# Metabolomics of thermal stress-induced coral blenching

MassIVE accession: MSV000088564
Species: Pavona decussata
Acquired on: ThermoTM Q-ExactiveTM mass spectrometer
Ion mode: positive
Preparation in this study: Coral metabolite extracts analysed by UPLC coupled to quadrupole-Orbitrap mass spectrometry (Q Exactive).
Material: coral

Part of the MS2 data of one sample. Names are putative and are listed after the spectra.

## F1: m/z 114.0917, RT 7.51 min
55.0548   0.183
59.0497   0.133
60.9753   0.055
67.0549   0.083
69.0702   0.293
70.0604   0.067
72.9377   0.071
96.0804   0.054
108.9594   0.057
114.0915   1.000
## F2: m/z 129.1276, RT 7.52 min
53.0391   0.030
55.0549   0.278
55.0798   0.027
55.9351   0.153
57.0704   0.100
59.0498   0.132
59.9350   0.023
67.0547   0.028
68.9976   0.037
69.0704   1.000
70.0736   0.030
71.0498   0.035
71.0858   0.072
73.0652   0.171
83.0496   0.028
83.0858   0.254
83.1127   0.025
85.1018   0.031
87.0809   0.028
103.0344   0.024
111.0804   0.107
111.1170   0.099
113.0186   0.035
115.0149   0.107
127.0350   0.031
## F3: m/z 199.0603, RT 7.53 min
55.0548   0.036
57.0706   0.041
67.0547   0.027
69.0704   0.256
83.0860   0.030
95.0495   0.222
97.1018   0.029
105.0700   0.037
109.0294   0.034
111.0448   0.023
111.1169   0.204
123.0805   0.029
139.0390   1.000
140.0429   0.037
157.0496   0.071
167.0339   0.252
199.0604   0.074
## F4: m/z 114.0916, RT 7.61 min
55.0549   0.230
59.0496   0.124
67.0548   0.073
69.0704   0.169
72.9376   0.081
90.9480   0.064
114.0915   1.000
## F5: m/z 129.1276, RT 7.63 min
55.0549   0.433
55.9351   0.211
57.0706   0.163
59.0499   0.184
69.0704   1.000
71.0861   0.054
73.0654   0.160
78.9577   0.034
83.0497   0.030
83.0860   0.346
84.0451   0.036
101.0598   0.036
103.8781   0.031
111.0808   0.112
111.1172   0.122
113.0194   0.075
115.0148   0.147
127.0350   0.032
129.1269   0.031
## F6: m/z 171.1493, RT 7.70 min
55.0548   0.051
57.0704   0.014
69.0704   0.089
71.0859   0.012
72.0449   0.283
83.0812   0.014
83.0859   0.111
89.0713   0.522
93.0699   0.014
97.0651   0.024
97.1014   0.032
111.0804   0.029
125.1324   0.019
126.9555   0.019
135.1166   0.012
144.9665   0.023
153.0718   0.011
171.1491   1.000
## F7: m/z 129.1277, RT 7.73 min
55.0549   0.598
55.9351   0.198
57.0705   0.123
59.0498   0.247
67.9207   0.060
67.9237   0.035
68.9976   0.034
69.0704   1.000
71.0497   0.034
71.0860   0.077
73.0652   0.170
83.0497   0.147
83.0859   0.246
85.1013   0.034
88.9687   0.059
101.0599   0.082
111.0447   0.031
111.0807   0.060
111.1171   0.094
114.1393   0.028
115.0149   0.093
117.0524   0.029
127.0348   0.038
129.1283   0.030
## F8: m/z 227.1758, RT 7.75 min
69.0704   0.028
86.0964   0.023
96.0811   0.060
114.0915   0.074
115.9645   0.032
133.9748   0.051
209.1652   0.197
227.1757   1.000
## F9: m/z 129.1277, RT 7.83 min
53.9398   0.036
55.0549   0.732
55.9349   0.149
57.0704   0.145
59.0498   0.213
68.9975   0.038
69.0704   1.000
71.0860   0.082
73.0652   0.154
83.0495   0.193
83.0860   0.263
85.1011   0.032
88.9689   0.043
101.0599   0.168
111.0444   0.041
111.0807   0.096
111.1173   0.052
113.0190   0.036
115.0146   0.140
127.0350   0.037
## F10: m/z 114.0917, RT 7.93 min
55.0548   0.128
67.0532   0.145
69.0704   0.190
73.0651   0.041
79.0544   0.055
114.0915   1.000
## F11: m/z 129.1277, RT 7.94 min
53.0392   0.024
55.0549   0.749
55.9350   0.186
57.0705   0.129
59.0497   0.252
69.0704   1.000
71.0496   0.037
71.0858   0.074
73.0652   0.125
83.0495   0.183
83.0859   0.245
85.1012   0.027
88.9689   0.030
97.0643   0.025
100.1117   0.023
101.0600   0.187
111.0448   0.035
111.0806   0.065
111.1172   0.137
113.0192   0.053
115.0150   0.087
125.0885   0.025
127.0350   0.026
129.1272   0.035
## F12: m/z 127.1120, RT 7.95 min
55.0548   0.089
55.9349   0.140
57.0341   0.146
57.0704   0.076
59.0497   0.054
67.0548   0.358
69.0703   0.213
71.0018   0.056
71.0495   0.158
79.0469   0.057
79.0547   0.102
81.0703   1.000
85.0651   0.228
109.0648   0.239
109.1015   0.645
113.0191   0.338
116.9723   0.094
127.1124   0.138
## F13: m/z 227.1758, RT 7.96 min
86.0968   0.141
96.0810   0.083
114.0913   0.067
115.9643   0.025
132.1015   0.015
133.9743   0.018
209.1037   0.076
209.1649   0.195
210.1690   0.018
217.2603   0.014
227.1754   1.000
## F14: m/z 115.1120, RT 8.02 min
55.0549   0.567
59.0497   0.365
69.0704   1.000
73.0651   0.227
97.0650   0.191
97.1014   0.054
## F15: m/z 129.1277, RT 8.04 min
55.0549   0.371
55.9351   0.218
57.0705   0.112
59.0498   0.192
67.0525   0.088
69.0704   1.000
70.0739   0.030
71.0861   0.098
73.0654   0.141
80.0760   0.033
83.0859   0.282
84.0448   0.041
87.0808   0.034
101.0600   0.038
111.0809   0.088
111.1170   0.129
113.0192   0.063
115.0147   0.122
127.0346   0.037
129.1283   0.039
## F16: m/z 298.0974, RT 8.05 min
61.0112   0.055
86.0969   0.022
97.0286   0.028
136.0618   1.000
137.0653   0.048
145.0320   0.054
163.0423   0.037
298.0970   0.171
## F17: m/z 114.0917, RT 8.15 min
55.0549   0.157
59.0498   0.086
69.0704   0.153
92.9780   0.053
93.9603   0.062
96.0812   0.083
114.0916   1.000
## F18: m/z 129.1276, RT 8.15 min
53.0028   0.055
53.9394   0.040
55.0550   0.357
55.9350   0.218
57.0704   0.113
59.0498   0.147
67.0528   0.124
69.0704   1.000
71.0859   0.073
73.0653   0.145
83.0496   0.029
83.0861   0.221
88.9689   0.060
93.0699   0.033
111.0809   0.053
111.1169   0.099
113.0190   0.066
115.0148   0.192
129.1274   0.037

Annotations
F1 (114.0917): C6H12NO+; most likely C6H11NO as [M+H]+. No structure assigned.
Ranked candidates for C6H11NO [M+H]+: Caprolactam, OC1=NCCCCC1 0.17 | 3-hydroxy-2,3-dimethylbutanenitrile, CC(C#N)C(C)(C)O 0.04 | none of these 0.79
F2 (129.1276): C8H17O+; most likely C8H16O as [M+H]+. No structure assigned.
Ranked candidates for C8H16O [M+H]+: 1-Octen-3-ol, C=CC(O)CCCCC 0.09 | 2,5-dimethylhexanal, CC(C)CCC(C)C=O 0.04 | 2-methylheptanal, CCCCCC(C)C=O 0.03 | none of these 0.84
F3 (199.0603): Peaks explained: 167.0339 C8H7O4+, 139.0390 C7H7O3+, 69.0704 C5H9+. C9H11O5+; most likely C9H10O5 as [M+H]+. No structure assigned.
F4 (114.0916): Composition C6H12NO+; not identified further.
F5 (129.1276): C8H17O+; most likely C8H16O as [M+H]+. No structure assigned.
Ranked candidates for C8H16O [M+H]+: 1-Octen-3-ol, C=CC(O)CCCCC 0.09 | 2,5-dimethylhexanal, CC(C)CCC(C)C=O 0.04 | 2-methylheptanal, CCCCCC(C)C=O 0.03 | none of these 0.84
F6 (171.1493): C9H19N2O+; most likely C9H18N2O as [M+H]+. No structure assigned.
Ranked candidates for C9H18N2O [M+H]+: 3-Cyclohexyl-1,1-dimethylurea, CN(C)C(=O)NC1CCCCC1 0.49 | none of these 0.51
F7 (129.1277): C8H17O+; most likely C8H16O as [M+H]+. No structure assigned.
Ranked candidates for C8H16O [M+H]+: 1-Octen-3-ol, C=CC(O)CCCCC 0.09 | 2,5-dimethylhexanal, CC(C)CCC(C)C=O 0.04 | 2-methylheptanal, CCCCCC(C)C=O 0.03 | none of these 0.84
F8 (227.1758): Composition C12H23N2O2+; not identified further.
F9 (129.1277): C8H17O+; most likely C8H16O as [M+H]+. No structure assigned.
Ranked candidates for C8H16O [M+H]+: 1-Octen-3-ol, C=CC(O)CCCCC 0.09 | 2,5-dimethylhexanal, CC(C)CCC(C)C=O 0.04 | 2-methylheptanal, CCCCCC(C)C=O 0.03 | none of these 0.84
F10 (114.0917): Assigned ions: 69.0704 C5H9+, 55.0548 C4H7+. Composition C6H12NO+; not identified further.
F11 (129.1277): C8H17O+; most likely C8H16O as [M+H]+. No structure assigned.
Ranked candidates for C8H16O [M+H]+: 1-Octen-3-ol, C=CC(O)CCCCC 0.09 | 2,5-dimethylhexanal, CC(C)CCC(C)C=O 0.04 | 2-methylheptanal, CCCCCC(C)C=O 0.03 | none of these 0.84
F12 (127.1120): Composition C8H15O+; not identified further.
F13 (227.1758): Composition C12H23N2O2+; not identified further.
F14 (115.1120): Main product ions: 97.1014 C7H13+, 73.0651 C4H9O+, 69.0704 C5H9+, 59.0497 C3H7O+, 55.0549 C4H7+. C7H15O+; most likely C7H14O as [M+H]+. No structure assigned. Likely class: Organooxygen compounds.
F15 (129.1277): C8H17O+; most likely C8H16O as [M+H]+. No structure assigned.
Ranked candidates for C8H16O [M+H]+: 1-Octen-3-ol, C=CC(O)CCCCC 0.09 | 2,5-dimethylhexanal, CC(C)CCC(C)C=O 0.04 | 2-methylheptanal, CCCCCC(C)C=O 0.03 | none of these 0.84
F16 (298.0974): Putatively 5'-methylthioadenosine (C11H15N5O3S, [M+H]+): CSCC1OC(n2cnc3c(N)ncnc32)C(O)C1O
F17 (114.0917): Fragment formulas: 69.0704 C5H9+, 59.0498 C3H7O+, 55.0549 C4H7+. C6H12NO+; most likely C6H11NO as [M+H]+. No structure assigned.
Ranked candidates for C6H11NO [M+H]+: Caprolactam, OC1=NCCCCC1 0.17 | 3-hydroxy-2,3-dimethylbutanenitrile, CC(C#N)C(C)(C)O 0.04 | none of these 0.79
F18 (129.1276): C8H17O+; most likely C8H16O as [M+H]+. No structure assigned.
Ranked candidates for C8H16O [M+H]+: 1-Octen-3-ol, C=CC(O)CCCCC 0.09 | 2,5-dimethylhexanal, CC(C)CCC(C)C=O 0.04 | 2-methylheptanal, CCCCCC(C)C=O 0.03 | none of these 0.84
